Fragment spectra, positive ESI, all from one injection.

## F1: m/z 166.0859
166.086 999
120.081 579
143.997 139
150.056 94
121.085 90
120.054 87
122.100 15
Likely formula C9H11NO2 ([M+H]+, ion C9H12NO2+). Eluted at 0.8 min.
Structure candidates for C9H11NO2 [M+H]+, most likely first: 20% Phenylalanine, NC(Cc1ccccc1)C(=O)O; 80% other
Peak assignments: 166.086 precursor; 120.081 C8H10N+ (loss of CH2O2)

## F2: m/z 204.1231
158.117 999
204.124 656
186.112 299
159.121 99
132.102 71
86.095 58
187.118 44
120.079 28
The ion is C9H18NO4+. Eluted at 2.6 min.
Peak assignments: 204.124 precursor; 186.112 C9H16NO3+ (loss of H2O); 158.117 C8H16NO2+ (loss of CH2O2); 132.102 C6H14NO2+ (loss of C3H4O2); 86.095 C5H12N+

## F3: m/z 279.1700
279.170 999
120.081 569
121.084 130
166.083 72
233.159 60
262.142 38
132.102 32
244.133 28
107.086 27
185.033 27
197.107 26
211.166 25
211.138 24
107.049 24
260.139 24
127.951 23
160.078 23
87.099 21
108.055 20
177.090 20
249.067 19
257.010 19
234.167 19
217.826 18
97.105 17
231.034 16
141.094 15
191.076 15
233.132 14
Likely formula C15H22N2O3 ([M+H]+, ion C15H23N2O3+). Class: Carboxylic acids and derivatives. Eluted at 2.6 min.
Peak assignments: 279.170 precursor; 262.142 C15H20NO3+ (loss of NH3); 244.133 C15H18NO2+ (loss of H2O + NH3); 197.107 C13H13N2+ (loss of C2H10O3); 132.102 C6H14NO2+; 120.081 C8H10N+; 107.086 C8H11+; 107.049 C7H7O+

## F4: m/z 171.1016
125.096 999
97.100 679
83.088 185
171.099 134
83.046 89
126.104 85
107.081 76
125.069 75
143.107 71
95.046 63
The ion is C9H15O3+. Eluted at 3.1 min.
Peak assignments: 143.107 C8H15O2+ (loss of CO); 125.096 C8H13O+ (loss of CH2O2); 97.100 C7H13+ (loss of C2H2O3)

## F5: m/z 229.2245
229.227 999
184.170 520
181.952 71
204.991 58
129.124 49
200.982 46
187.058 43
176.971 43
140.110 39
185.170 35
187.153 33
No annotation. Eluted at 3.2 min.

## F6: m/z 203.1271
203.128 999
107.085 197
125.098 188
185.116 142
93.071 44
Likely formula C10H18O4 ([M+H]+, ion C10H19O4+). Eluted at 3.9 min.
Structure candidates for C10H18O4 [M+H]+, most likely first: 6% 9-hydroxy-3,7-epoxydecanoic acid, CCC(O)C1CCCC(CC(=O)O)O1; 5% 8-acetyloxyoctanoic acid, CC(=O)OCCCCCCCC(=O)O (in silico); 89% other
Peak assignments: 203.128 precursor; 185.116 C10H17O3+ (loss of H2O); 107.085 C8H11+ (loss of C2H8O4); 93.071 C7H9+

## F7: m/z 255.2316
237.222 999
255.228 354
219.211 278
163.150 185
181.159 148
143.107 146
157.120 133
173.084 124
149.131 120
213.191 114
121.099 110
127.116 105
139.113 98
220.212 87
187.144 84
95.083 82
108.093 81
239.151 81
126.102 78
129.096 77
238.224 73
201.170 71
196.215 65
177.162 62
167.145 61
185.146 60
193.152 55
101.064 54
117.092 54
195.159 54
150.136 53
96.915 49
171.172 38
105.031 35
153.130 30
Likely formula C16H30O2 ([M+H]+, ion C16H31O2+). Eluted at 4.4 min.
Peak assignments: 237.222 C16H29O+ (loss of H2O); 219.211 C16H27+ (loss of 2 H2O); 181.159 C12H21O+ (loss of C4H10O); 177.162 C13H21+ (loss of C3H10O2); 143.107 C8H15O2+; 139.113 C9H15O+

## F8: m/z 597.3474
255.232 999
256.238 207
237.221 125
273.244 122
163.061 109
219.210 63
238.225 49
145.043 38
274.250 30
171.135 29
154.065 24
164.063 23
The ion is C28H53O13+. Eluted at 4.4 min.
Peak assignments: 273.244 C16H33O3+; 255.232 C16H31O2+; 237.221 C16H29O+; 219.210 C16H27+; 163.061 C6H11O5+

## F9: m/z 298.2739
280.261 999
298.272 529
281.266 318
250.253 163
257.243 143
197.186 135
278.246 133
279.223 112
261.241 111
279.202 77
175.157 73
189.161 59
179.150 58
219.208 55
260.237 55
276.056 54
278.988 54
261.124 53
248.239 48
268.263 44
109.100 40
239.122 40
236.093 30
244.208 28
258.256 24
Likely formula C18H35NO2 ([M+H]+, ion C18H36NO2+). Eluted at 4.9 min.
Peak assignments: 298.272 precursor; 280.261 C18H34NO+ (loss of H2O); 268.263 C17H34NO+ (loss of CH2O); 250.253 C17H32N+ (loss of CH4O2); 248.239 C17H30N+ (loss of CH6O2); 109.100 C8H13+

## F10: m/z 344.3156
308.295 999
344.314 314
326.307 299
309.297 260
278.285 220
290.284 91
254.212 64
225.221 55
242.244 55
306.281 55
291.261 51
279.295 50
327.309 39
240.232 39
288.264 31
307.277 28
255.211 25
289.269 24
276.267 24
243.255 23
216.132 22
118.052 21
Likely formula C20H41NO3 ([M+H]+, ion C20H42NO3+). Eluted at 5.5 min.
Peak assignments: 344.314 precursor; 326.307 C20H40NO2+ (loss of H2O); 308.295 C20H38NO+ (loss of 2 H2O); 290.284 C20H36N+ (loss of 3 H2O); 278.285 C19H36N+ (loss of CH6O3); 225.221 C15H29O+

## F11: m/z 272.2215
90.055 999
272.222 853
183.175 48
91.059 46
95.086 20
The ion is C15H30NO3+. Class: Carboxylic acids and derivatives. Eluted at 5.7 min.
Peak assignments: 272.222 precursor; 183.175 C12H23O+ (loss of C3H7NO2); 90.055 C3H8NO2+

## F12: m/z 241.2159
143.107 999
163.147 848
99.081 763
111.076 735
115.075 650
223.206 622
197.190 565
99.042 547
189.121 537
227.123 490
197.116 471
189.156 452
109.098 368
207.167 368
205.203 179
The ion is C15H29O2+. Eluted at 5.7 min.
Peak assignments: 223.206 C15H27O+ (loss of H2O); 197.190 C13H25O+ (loss of C2H4O); 163.147 C12H19+ (loss of C3H10O2); 143.107 C8H15O2+ (loss of C7H14); 115.075 C6H11O2+; 99.081 C6H11O+

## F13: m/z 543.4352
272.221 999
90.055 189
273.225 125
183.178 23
The ion is C30H59N2O6+. Class: Carboxylic acids and derivatives. Eluted at 5.8 min.
Peak assignments: 272.221 C15H30NO3+; 90.055 C3H8NO2+

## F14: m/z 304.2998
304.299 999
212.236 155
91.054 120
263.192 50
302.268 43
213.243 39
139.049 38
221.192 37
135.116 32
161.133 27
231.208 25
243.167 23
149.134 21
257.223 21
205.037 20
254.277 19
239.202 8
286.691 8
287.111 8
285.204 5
The ion is C21H38N+. Class: Benzene and substituted derivatives. Eluted at 5.9 min.
Peak assignments: 304.299 precursor; 212.236 C14H30N+ (loss of C7H8); 161.133 C12H17+; 135.116 C10H15+; 91.054 C7H7+

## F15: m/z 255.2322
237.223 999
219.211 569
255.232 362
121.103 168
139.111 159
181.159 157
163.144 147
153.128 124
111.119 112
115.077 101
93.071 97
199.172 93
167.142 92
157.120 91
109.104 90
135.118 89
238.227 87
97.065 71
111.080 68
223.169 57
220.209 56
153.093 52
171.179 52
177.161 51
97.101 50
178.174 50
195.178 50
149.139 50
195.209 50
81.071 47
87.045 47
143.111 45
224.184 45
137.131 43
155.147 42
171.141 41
The ion is C16H31O2+. Eluted at 6.0 min.
Peak assignments: 255.232 precursor; 237.223 C16H29O+ (loss of H2O); 219.211 C16H27+ (loss of 2 H2O); 195.209 C14H27+ (loss of C2H4O2); 181.159 C12H21O+ (loss of C4H10O); 167.142 C11H19O+ (loss of C5H12O); 153.128 C10H17O+; 139.111 C9H15O+; 135.118 C10H15+; 111.080 C7H11O+; 97.101 C7H13+; 97.065 C6H9O+; 93.071 C7H9+; 87.045 C4H7O2+; 81.071 C6H9+

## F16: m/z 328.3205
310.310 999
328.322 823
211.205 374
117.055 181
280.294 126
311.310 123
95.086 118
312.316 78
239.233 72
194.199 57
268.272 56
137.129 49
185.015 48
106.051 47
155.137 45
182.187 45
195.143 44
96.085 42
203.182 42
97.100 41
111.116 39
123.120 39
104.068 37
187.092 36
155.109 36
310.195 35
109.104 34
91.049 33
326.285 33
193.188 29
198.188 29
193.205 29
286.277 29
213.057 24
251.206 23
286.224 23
Likely formula C20H41NO2 ([M+H]+, ion C20H42NO2+). Eluted at 6.2 min.
Peak assignments: 328.322 precursor; 310.310 C20H40NO+ (loss of H2O); 211.205 C14H27O+; 97.100 C7H13+; 95.086 C7H11+

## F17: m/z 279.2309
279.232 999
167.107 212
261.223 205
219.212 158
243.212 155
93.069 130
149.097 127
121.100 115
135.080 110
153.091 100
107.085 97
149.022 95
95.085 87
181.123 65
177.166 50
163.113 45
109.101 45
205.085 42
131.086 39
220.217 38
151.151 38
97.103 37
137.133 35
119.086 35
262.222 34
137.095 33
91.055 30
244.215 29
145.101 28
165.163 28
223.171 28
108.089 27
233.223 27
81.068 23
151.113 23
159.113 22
The ion is C18H31O2+. Eluted at 6.3 min.
Peak assignments: 279.232 precursor; 261.223 C18H29O+ (loss of H2O); 243.212 C18H27+ (loss of 2 H2O); 219.212 C16H27+ (loss of C2H4O2); 181.123 C11H17O2+ (loss of C7H14); 167.107 C10H15O2+; 165.163 C12H21+; 153.091 C9H13O2+; 149.097 C10H13O+; 145.101 C11H13+; 137.133 C10H17+; 137.095 C9H13O+; 135.080 C9H11O+; 131.086 C10H11+; 121.100 C9H13+; 119.086 C9H11+; 109.101 C8H13+; 107.085 C8H11+; 95.085 C7H11+; 93.069 C7H9+; 91.055 C7H7+

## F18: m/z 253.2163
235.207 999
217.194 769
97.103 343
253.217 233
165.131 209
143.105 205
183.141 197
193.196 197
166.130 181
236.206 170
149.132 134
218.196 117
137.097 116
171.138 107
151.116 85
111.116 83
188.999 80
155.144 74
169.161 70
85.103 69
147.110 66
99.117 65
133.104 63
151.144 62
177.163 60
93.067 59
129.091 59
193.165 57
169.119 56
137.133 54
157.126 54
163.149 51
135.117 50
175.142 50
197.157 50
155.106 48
The ion is C16H29O2+. Eluted at 6.8 min.
Peak assignments: 253.217 precursor; 235.207 C16H27O+ (loss of H2O); 217.194 C16H25+ (loss of 2 H2O); 193.196 C14H25+ (loss of C2H4O2); 177.163 C13H21+ (loss of C3H8O2); 171.138 C10H19O2+ (loss of C6H10); 163.149 C12H19+ (loss of C4H10O2); 155.144 C10H19O+ (loss of C6H10O); 155.106 C9H15O2+ (loss of C7H14); 149.132 C11H17+; 143.105 C8H15O2+; 137.133 C10H17+; 137.097 C9H13O+; 135.117 C10H15+; 129.091 C7H13O2+; 111.116 C8H15+; 99.117 C7H15+

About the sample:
Organism or sample type: Homo sapiens
Mass spectrometer: maXis
Preparation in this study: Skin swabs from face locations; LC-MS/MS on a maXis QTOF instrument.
This injection: treatment: Colgate facial cleanser; material: facial skin swab; time: day 14, 0 hours after use
Data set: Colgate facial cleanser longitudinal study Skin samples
